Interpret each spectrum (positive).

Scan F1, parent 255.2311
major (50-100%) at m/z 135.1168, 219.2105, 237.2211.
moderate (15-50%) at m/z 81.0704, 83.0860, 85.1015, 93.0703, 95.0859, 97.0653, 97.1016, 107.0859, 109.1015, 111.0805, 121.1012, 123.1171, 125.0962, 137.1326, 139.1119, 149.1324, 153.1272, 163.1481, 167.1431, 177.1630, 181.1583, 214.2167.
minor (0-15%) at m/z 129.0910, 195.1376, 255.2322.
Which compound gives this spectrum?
Assigned ions: 237.2211 C16H29O+, 219.2105 C16H27+. [M+H-H2O]+, C16H32O3, O=C(O)CCCCCCCCCCCCCCCO, 16-hydroxypalmitic acid [level 2] In shorthand, FA 16:0;O. Chain isomers are possible. Compound class: Fatty Acyls. Retention 6.6 min.

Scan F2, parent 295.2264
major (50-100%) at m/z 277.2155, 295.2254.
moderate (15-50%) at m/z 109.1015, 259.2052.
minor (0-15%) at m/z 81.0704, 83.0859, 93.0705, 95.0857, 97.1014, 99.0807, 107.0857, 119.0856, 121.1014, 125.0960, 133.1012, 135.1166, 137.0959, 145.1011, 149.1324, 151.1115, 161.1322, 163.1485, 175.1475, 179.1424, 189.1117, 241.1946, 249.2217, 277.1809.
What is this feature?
Losses: H2O (water) to 277.2155, H4O2 (two waters) to 259.2052. Tentative: FA 18:3;O (C18H30O3, [M+H]+). Belongs to fatty acid. Retention 6.1 min.

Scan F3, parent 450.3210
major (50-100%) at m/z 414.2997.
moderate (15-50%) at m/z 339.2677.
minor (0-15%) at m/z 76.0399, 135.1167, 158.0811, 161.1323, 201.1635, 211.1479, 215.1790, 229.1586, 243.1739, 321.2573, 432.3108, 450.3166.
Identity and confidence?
Peaks explained: 414.2997 C26H40NO3+, 339.2677 C24H35O+. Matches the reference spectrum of glycodeoxycholic acid. Formula C26H43NO5, ion [M+H]+, structure C1(C(C)CCC(=O)NCC(=O)O)CCC2C3CCC4CC(O)CCC4(C)C3CC(O)C12C. Isomers are not excluded. Retention 5.1 min.

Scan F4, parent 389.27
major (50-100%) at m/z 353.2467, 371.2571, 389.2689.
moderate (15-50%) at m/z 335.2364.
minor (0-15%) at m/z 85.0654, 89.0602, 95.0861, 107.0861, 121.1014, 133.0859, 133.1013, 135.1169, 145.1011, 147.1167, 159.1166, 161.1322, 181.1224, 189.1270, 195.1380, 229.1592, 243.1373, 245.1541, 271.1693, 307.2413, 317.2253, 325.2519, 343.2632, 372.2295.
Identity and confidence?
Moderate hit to 7alpha-hydroxy-3-oxochol-4-en-24-oic Acid, CC(CCC(=O)O)C1CCC2C3C(O)C=C4CC(=O)CCC4(C)C3CCC12C; C24H36O4 as [M+H]+. The formula is firmer than the structure. Could also be CC(CCC(=O)O)C1CCC2C3C(=O)CC4CC(=O)CCC4(C)C3CCC12C. Retention 5.0 min.

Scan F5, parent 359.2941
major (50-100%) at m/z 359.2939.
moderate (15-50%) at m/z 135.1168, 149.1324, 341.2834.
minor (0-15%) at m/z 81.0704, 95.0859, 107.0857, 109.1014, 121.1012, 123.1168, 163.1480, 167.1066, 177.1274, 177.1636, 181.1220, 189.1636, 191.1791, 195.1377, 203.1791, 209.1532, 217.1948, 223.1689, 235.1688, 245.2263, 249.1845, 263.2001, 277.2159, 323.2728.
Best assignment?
Neutral losses: H2O (water) to 341.2834. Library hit: Lithocholic acid; C24H40O3; [M+H-H2O]+; CC(CCC(=O)O)C1CCC2C3CCC4CC(O)CCC4(C)C3CCC12C. Regioisomers cannot be ruled out by MS2. Retention 6.9 min.

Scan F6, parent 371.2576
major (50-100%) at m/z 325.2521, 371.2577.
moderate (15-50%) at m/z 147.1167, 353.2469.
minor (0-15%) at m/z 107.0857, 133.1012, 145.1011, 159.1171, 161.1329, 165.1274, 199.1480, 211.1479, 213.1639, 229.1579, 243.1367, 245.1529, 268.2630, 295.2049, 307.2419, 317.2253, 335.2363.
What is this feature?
No confident match or formula. Retention 5.9 min.

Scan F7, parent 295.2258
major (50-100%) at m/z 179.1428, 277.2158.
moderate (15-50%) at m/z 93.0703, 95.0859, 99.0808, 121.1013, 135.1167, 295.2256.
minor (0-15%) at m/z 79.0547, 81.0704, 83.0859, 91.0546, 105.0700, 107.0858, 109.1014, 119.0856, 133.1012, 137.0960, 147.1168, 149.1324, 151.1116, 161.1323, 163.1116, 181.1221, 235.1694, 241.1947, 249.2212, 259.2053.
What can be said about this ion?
The precursor loses H2O (water) to 277.2158. Lipid FA 18:3;O (C18H30O3, [M+H]+), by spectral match. The places of the oxygens and of any double bond are not determined. Retention 6.8 min.

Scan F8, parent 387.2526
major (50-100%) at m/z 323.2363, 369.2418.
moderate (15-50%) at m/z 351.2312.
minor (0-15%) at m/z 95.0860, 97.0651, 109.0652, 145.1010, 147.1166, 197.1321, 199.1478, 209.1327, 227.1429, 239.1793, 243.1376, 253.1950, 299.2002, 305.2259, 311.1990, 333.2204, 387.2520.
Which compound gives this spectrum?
Unknown. Retention 5.7 min.

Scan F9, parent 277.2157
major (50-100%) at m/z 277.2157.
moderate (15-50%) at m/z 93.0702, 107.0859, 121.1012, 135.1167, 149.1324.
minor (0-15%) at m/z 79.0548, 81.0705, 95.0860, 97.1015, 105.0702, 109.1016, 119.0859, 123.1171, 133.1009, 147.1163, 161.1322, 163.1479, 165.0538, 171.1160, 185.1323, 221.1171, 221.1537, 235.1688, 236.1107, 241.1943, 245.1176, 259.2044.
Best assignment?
Fragments: 135.1167 C10H15+, 121.1012 C9H13+, 93.0702 C7H9+. Lipid FA 18:3;O (C18H30O3, [M+H-H2O]+), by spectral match. The places of the oxygens and of any double bond are not determined. Class: fatty acid. Retention 6.3 min.

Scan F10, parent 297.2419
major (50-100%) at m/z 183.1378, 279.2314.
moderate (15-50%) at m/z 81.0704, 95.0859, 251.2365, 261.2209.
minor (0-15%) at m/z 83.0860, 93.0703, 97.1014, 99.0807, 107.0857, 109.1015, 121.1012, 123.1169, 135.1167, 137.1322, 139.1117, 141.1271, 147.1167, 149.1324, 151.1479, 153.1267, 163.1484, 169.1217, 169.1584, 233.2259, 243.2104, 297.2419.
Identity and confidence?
Main product ions: 279.2314 C18H31O2+, 183.1378 C11H19O2+. Ion C18H33O3+; neutral C18H32O3, RDBE 3; structure open. Retention 7.1 min.

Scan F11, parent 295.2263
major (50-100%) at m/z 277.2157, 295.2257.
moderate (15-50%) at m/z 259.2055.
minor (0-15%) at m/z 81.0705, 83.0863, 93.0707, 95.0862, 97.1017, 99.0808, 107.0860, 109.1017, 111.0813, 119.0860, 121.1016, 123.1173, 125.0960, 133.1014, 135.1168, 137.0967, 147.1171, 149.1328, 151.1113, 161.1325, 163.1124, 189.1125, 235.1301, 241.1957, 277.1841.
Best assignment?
Neutral losses: H2O (water) to 277.2157, H4O2 (two waters) to 259.2055. [M+H]+ of C18H30O3. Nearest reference: FA 18:3;O; the fit is partial. The places of the oxygens and of any double bond are not determined. Compound class: fatty acid. Retention 5.3 min.

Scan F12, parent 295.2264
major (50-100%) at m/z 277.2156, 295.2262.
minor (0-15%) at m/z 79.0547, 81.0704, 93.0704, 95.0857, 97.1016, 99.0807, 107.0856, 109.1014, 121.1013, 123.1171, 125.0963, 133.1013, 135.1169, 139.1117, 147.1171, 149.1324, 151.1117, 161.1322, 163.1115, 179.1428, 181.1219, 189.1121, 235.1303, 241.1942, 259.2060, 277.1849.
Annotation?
Main product ions: 277.2156 C18H29O2+, 151.1117 C10H15O+. C18H30O3, [M+H]+: FA 18:3;O or an isomer (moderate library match). Retention 5.2 min.

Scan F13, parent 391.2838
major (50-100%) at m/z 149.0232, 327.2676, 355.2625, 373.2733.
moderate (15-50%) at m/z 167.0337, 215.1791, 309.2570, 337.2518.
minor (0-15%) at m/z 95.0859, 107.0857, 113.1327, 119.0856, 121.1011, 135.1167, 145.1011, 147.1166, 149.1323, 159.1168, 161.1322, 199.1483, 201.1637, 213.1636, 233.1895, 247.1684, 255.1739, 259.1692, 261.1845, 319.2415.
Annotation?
Main product ions: 373.2733 C24H37O3+, 355.2625 C24H35O2+, 327.2676 C23H35O+, 215.1791 C16H23+, 167.0337 C8H7O4+, 149.0232 C8H5O3+. [M+H]+ of C24H38O4. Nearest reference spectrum 12-Ketolithocholic acid, CC(CCC(=O)O)C1CCC2C3CCC4CC(O)CCC4(C)C3CC(=O)C12C; the fit is partial, so an isomer is as likely. Belongs to Lipids and lipid-like molecules > Steroids and steroid derivatives. Retention 5.5 min.

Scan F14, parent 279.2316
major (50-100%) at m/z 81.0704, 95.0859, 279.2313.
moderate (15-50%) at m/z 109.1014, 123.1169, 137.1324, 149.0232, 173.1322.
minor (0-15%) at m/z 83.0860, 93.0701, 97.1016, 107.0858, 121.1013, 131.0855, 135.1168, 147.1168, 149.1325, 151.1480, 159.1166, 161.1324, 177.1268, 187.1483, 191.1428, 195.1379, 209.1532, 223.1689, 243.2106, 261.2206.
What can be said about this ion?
Fragment formulas: 95.0859 C7H11+, 81.0704 C6H9+. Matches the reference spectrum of FA 18:3: C18H30O2, ion [M+H]+. Class: fatty acid. Retention 5.1 min.

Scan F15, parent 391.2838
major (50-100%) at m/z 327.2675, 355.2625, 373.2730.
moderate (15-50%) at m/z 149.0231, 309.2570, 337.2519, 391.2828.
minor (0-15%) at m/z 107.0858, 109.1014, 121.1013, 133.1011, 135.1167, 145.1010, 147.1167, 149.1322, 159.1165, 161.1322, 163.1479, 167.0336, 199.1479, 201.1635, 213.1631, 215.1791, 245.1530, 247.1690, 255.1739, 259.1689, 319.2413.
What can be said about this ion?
Fragments: 373.2730 C24H37O3+, 355.2625 C24H35O2+, 327.2675 C23H35O+, 309.2570 C23H33+. [M+H]+, C24H38O4, CC(CCC(=O)O)C1CCC2C3CCC4CC(O)CCC4(C)C3CC(=O)C12C, 12-Ketolithocholic acid [level 2] Stereochemistry is not determined. Retention 5.6 min.

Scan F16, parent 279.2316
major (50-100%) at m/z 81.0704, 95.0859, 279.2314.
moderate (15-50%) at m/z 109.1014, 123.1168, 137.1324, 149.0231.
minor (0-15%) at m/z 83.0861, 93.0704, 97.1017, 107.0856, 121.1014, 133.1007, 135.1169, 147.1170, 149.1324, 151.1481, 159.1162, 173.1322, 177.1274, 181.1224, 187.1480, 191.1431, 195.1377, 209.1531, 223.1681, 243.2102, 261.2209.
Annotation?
Assigned ions: 95.0859 C7H11+, 81.0704 C6H9+. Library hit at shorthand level: FA 18:3 | C18H30O2 | [M+H]+. (fatty acid). Retention 6.4 min.

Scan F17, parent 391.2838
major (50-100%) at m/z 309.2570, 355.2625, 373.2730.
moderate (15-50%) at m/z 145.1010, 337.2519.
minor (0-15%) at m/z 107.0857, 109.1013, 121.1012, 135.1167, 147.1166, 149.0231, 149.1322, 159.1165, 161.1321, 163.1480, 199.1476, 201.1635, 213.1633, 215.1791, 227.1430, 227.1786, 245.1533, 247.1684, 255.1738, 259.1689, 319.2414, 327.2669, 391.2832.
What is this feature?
Neutral losses: H2O (water) to 373.2730, H4O2 (two waters) to 355.2625. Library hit: 12-Ketolithocholic acid; C24H38O4; [M+H]+; CC(CCC(=O)O)C1CCC2C3CCC4CC(O)CCC4(C)C3CC(=O)C12C. No standard was run, so an isomer is possible. Retention 5.8 min.

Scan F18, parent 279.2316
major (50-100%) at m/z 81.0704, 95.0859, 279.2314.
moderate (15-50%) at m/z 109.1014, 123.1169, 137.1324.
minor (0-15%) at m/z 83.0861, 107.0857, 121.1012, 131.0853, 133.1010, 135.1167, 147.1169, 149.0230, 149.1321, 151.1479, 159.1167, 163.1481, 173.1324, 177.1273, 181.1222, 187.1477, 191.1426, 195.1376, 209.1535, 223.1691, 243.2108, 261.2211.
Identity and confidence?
Fragments: 209.1535 C13H21O2+, 137.1324 C10H17+, 123.1169 C9H15+, 109.1014 C8H13+, 95.0859 C7H11+, 81.0704 C6H9+. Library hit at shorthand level: FA 18:3 | C18H30O2 | [M+H]+. Double-bond position and branching are not determined. Compound class: fatty acid. Retention 6.6 min.

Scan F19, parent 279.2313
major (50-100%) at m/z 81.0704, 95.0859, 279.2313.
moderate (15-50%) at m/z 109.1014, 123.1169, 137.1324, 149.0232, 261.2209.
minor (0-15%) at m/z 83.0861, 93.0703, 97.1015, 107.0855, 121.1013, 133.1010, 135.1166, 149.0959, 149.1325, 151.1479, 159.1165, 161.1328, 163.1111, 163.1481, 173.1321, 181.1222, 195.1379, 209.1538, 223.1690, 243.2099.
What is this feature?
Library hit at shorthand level: FA 18:3 | C18H30O2 | [M+H]+. Double-bond position and branching are not determined. Retention 6.5 min.

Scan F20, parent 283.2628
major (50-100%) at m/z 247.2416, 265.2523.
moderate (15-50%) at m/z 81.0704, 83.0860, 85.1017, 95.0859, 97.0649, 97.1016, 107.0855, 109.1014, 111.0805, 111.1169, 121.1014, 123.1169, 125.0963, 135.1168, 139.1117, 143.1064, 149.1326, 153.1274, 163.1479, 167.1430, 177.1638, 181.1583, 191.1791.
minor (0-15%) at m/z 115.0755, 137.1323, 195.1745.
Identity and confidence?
Assigned ions: 265.2523 C18H33O+, 247.2416 C18H31+, 149.1326 C11H17+, 135.1168 C10H15+, 97.1016 C7H13+, 95.0859 C7H11+. C18H34O2, seen as [M+H]+: FA 18:1. Retention 7.3 min.

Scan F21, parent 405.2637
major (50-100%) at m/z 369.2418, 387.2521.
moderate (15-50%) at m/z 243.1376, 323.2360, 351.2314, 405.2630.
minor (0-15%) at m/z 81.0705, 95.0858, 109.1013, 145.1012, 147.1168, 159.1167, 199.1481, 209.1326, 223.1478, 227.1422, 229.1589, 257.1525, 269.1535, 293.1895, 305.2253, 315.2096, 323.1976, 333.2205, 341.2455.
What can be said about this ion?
Assigned ions: 387.2521 C24H35O4+, 369.2418 C24H33O3+, 351.2314 C24H31O2+, 323.2360 C23H31O+, 305.2253 C23H29+, 243.1376 C16H19O2+. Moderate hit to 3a-7,12-diketo-cholanic-acid, C1C(O)CCC2(C)C1CC(=O)C1C2CC(=O)C2(C)C(C(C)CCC(=O)O)CCC12; C24H36O5 as [M+H]+. The formula is firmer than the structure. (Lipids and lipid-like molecules > Steroids and steroid derivatives). Retention 5.0 min.

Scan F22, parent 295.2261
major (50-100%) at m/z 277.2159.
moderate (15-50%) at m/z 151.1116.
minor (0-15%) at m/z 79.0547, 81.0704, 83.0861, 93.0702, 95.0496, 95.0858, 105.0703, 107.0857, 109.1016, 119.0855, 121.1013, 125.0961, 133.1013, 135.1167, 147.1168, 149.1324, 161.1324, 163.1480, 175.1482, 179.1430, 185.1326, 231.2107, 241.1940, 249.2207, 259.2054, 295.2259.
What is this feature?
[M+H]+ of C18H30O3. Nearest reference: FA 18:3;O; the fit is partial. Belongs to fatty acid. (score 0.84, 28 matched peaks). Retention 6.9 min.

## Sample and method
Source: Homo sapiens
Acquired on: Q Exactive
Sample: method: Q Exactive; material: feces
Project: AMG SeedGrant
Tags: fecal, American gut, uk gut
